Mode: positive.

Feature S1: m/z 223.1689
43.0207=1
68.9993=1
85.0289=14 "C4H5O2+"
111.0447=1 "C6H7O2+"
123.0431=1
124.0523=33
125.0592=6 "C7H9O2+ (loss of C7H14)"
133.0115=1
137.0596=14 "C8H9O2+ (loss of C6H14)"
138.0692=1
145.0608=1
149.0230=1
151.0742=1
163.1014=1
190.9997=3
207.0346=5
209.0109=1
223.1703=100 "precursor"
Result: Ion C14H23O2+, likely [M+H]+ of C14H22O2; structure open. Confidence 0.99. Elutes at 407 s.

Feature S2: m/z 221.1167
77.0392=11 "C6H5+"
79.0543=8 "C6H7+"
91.0531=10 "C7H7+"
103.0538=5 "C8H7+"
105.0700=31 "C8H9+"
121.0649=18 "C8H9O+"
128.0610=8
131.0522=12
133.0637=5 "C9H9O+ (loss of C4H8O2)"
133.1037=12
137.0607=19 "C8H9O2+ (loss of C5H8O)"
145.0689=5
146.0729=19
160.0855=9
161.0970=100 "C11H13O+ (loss of C2H4O2)"
175.1093=8
179.1055=9 "C11H15O2+ (loss of C2H2O)"
221.1158=14 "precursor"
Result: The ion is C13H17O3+. Confidence 1.00. Elutes at 407 s.

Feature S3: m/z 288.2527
55.0549=32 "C4H7+"
69.0712=37 "C5H9+"
71.0551=25
81.0696=61 "C6H9+"
83.0899=56
95.0861=42 "C7H11+"
97.1011=69 "C7H13+"
99.0775=25
109.0998=29
111.1179=43 "C8H15+"
119.0854=46 "C9H11+"
121.1012=40 "C9H13+"
123.1187=43
133.1011=54 "C10H13+"
147.1186=41 "C11H15+"
179.1410=34
217.1947=100 "C16H25+ (loss of H9NO3)"
235.1941=39
Result: Ion C16H34NO3+, likely [M+NH4]+ of C16H30O3; structure open. Confidence 0.92. Elutes at 406 s.

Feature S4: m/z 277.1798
57.0733=22
91.0563=19
93.0703=13 "C7H9+"
131.0840=24
137.0583=13
144.0939=17
159.0803=19 "C11H11O+"
159.1204=14
161.0968=38 "C11H13O+"
168.0950=12
177.0899=14 "C11H13O2+"
179.1068=45 "C11H15O2+ (loss of C6H10O)"
183.1163=18 "C14H15+ (loss of C3H10O3)"
217.1539=14
219.1389=13 "C14H19O2+ (loss of C3H6O)"
221.1160=84 "C13H17O3+ (loss of C4H8)"
235.1700=100 "C15H23O2+ (loss of C2H2O)"
277.1776=58 "precursor"
Result: Ion C17H25O3+, likely [M+H]+ of C17H24O3; structure open. Confidence 0.91. Elutes at 407 s.

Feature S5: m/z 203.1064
77.0400=15 "C6H5+"
91.0546=19 "C7H7+"
102.0469=6
103.0561=10
105.0701=44 "C8H9+ (loss of C5H6O2)"
115.0555=17 "C9H7+ (loss of C4H8O2)"
117.0697=18 "C9H9+ (loss of C4H6O2)"
121.0644=36 "C8H9O+ (loss of C5H6O)"
127.0537=10 "C10H7+ (loss of C3H8O2)"
128.0616=16
131.0513=36
133.1010=27 "C10H13+ (loss of C3H2O2)"
141.0689=5 "C11H9+ (loss of C2H6O2)"
145.0649=45 "C10H9O+ (loss of C3H6O)"
146.0718=41
147.1184=7 "C11H15+ (loss of C2O2)"
161.0959=100 "C11H13O+ (loss of C2H2O)"
175.1108=14 "C12H15O+ (loss of CO)"
Result: The ion is C13H15O2+. Confidence 1.00. Elutes at 407 s.

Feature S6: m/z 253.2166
55.0558=75 "C4H7+"
67.0539=98 "C5H7+"
69.0711=74 "C5H9+"
77.0396=47 "C6H5+"
79.0553=62 "C6H7+"
81.0699=100 "C6H9+"
83.0534=38
83.0858=36 "C6H11+"
91.0536=84 "C7H7+"
93.0708=62 "C7H9+"
95.0853=98 "C7H11+"
97.0976=44
105.0695=55 "C8H9+"
119.0883=47
133.1006=44 "C10H13+"
147.1136=46
161.1307=45
217.1916=77
Result: The ion is C16H29O2+. Confidence 0.98. Elutes at 405 s.

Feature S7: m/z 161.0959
68.9801=8
77.0403=80 "C6H5+ (loss of C5H8O)"
91.0544=46 "C7H7+ (loss of C4H6O)"
93.0677=11
103.0546=34 "C8H7+ (loss of C3H6O)"
105.0704=79 "C8H9+ (loss of C3H4O)"
115.0530=38 "C9H7+ (loss of C2H6O)"
116.0647=10
117.0706=27 "C9H9+ (loss of C2H4O)"
121.0641=38 "C8H9O+ (loss of C3H4)"
127.0540=44 "C10H7+ (loss of CH6O)"
128.0607=17
131.0496=100 "C9H7O+ (loss of C2H6)"
131.0850=21 "C10H11+ (loss of CH2O)"
133.0987=29
145.0649=60 "C10H9O+ (loss of CH4)"
146.0736=74
161.0979=76 "precursor"
Result: The ion is C11H13O+. Confidence 1.00. Elutes at 407 s.

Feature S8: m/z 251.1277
55.0195=37 "C3H3O+"
55.0573=35
57.0731=25
67.0558=83 "C5H7+"
79.0559=33 "C6H7+"
81.0716=73 "C6H9+"
91.0552=32 "C7H7+"
93.0715=65 "C7H9+"
95.0865=100 "C7H11+"
107.0844=35 "C8H11+"
111.0812=24 "C7H11O+"
121.1032=31
123.1141=34
133.0800=33
133.1015=25 "C10H13+"
175.0725=35
203.0718=59 "C12H11O3+ (loss of C2H8O)"
218.0959=28
Result: The ion is C14H19O4+. Confidence 0.92. Elutes at 407 s.

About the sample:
Source given for the study: unidentified soil organisms
Acquired on: TripleTOF 5600
Material: soil
Method: positive mode, TripleTOF 5600
Project: Nitrogen deposition soil samples
Keywords: untargeted soil metabolomics
MassIVE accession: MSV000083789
